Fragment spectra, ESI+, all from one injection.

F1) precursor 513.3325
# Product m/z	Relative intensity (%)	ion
81.071	14	C6H9+
91.055	17	C7H7+
93.070	100	C7H9+
95.086	16	C7H11+
105.070	16	C8H9+
107.086	26	C8H11+
119.086	15	C9H11+
122.097	61	C8H12N+
131.086	11	C10H11+
133.101	10
144.081	15	C10H10N+
145.101	12
157.101	10	C12H13+
159.117	11	C12H15+
164.107	21	C10H14NO+
190.086	32	C11H12NO2+
208.097	94	C11H14NO3+
513.339	13	C30H45N2O5+ precursor
Call: Ion formula probably C30H45N2O5+. Estimated probability 0.82. Retention time: 7.2 min.

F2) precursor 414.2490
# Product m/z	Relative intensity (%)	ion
121.102	11	C9H13+
125.060	16	C7H9O2+
133.101	11
145.101	9
157.101	23	C12H13+
163.112	28	C11H15O+
173.132	13	C13H17+
181.122	100	C11H17O2+
217.122	11	C14H17O2+ (loss of C7H19NO5)
269.154	13	C18H21O2+ (loss of C3H15NO5)
283.170	20	C19H23O2+ (loss of C2H13NO5)
287.164	10
301.180	16	C19H25O3+ (loss of C2H11NO4)
311.164	20
329.174	30
333.169	9
347.185	28
379.175	15
Call: Ion C21H36NO7+, likely [M+NH4]+ of C21H32O7; structure open. Estimated probability 0.94. Retention time: 7.6 min.

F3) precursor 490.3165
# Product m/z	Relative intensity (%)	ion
81.034	2
81.070	3
82.066	2
91.055	2
93.070	6	C7H9+
109.065	2
110.097	98	C7H12N+
150.128	3
416.316	11	C26H42NO3+ (loss of C2H2O3)
444.311	2
454.295	3
462.322	3
472.306	41	C28H42NO5+ (loss of H2O)
490.317	100	C28H44NO6+ precursor
Call: The ion is C28H44NO6+. Estimated probability 1.00. Retention time: 7.0 min.

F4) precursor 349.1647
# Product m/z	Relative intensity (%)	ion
81.071	32	C6H9+
109.065	30	C7H9O+
119.086	37	C9H11+
133.102	31
145.101	32
157.101	35	C12H13+ (loss of C7H12O6)
171.117	31	C13H15+ (loss of C6H10O6)
239.143	30
243.138	45	C16H19O2+ (loss of C3H6O4)
257.154	45	C17H21O2+ (loss of C2H4O4)
271.133	32	C17H19O3+ (loss of C2H6O3)
285.149	77	C18H21O3+ (loss of CH2O2 + H2O)
303.159	64	C18H23O4+ (loss of CH2O2)
313.144	42	C19H21O4+ (loss of 2 H2O)
313.180	36
331.154	83	C19H23O5+ (loss of H2O)
331.191	36
349.165	100	C19H25O6+ precursor
Call: Ion C19H25O6+, likely [M+H]+ of C19H24O6; structure open. Estimated probability 0.87. Retention time: 6.9 min.

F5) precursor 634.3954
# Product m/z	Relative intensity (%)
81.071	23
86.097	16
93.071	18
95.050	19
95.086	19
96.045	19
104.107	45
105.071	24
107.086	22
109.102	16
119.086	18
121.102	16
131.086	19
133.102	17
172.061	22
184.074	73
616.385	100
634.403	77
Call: Unassigned. Retention time: 7.2 min.

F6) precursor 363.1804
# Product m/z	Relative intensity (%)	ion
105.070	31	C8H9+
119.086	36	C9H11+
133.101	31
135.081	27	C9H11O+
145.101	30
157.101	31	C12H13+
173.096	28	C12H13O+ (loss of C8H14O5)
215.107	31	C14H15O2+ (loss of C6H12O4)
257.154	33	C17H21O2+ (loss of C3H6O4)
271.170	46	C18H23O2+ (loss of C2H4O4)
281.154	36	C19H21O2+ (loss of CH6O4)
285.149	49	C18H21O3+ (loss of C2H6O3)
299.164	78
303.159	28	C18H23O4+ (loss of C2H4O2)
317.175	45
327.159	65	C20H23O4+ (loss of 2 H2O)
345.170	91	C20H25O5+ (loss of H2O)
363.180	100	C20H27O6+ precursor
Call: Ion C20H27O6+, likely [M+H]+ of C20H26O6; structure open. Estimated probability 0.93. Retention time: 6.9 min.

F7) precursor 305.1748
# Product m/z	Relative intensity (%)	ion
81.070	11	C6H9+
95.050	10	C6H7O+
105.070	10	C8H9+
109.065	80	C7H9O+ (loss of C11H16O3)
111.081	10	C7H11O+ (loss of C11H14O3)
151.076	100	C9H11O2+ (loss of C9H14O2)
153.091	12	C9H13O2+ (loss of C9H12O2)
157.101	10	C12H13+ (loss of C6H12O4)
241.159	11	C17H21O+ (loss of CH2O2 + H2O)
245.154	14	C16H21O2+ (loss of C2H4O2)
259.133	9	C16H19O3+ (loss of C2H6O)
259.170	15	C17H23O2+ (loss of CH2O2)
269.154	10	C18H21O2+ (loss of 2 H2O)
287.128	10
287.164	26	C18H23O3+ (loss of H2O)
287.206	68
287.708	17
305.174	30	C18H25O4+ precursor
Call: The ion is C18H25O4+. Estimated probability 1.00. Retention time: 7.3 min.

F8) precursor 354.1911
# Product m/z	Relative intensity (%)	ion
84.045	40
102.055	31
133.101	35
151.112	40	C10H15O+
161.096	26	C11H13O+ (loss of C7H15NO5)
179.107	62	C11H15O2+ (loss of C7H13NO4)
193.122	28	C12H17O2+ (loss of C6H11NO4)
203.107	36	C13H15O2+ (loss of C5H13NO4)
221.117	88	C13H17O3+ (loss of C5H11NO3)
231.138	27	C15H19O2+ (loss of C3H9NO4)
245.153	29
253.143	36
273.149	58	C17H21O3+ (loss of CH7NO3)
291.159	65	C17H23O4+ (loss of CH5NO2)
301.143	35
319.154	100	C18H23O5+ (loss of H2O + NH3)
319.191	31
337.165	92	C18H25O6+ (loss of NH3)
Call: The ion is C18H28NO6+. Estimated probability 1.00. Retention time: 7.4 min.

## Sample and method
Source given for the study: environmental samples
Mass spectrometer: Q Exactive
Preparation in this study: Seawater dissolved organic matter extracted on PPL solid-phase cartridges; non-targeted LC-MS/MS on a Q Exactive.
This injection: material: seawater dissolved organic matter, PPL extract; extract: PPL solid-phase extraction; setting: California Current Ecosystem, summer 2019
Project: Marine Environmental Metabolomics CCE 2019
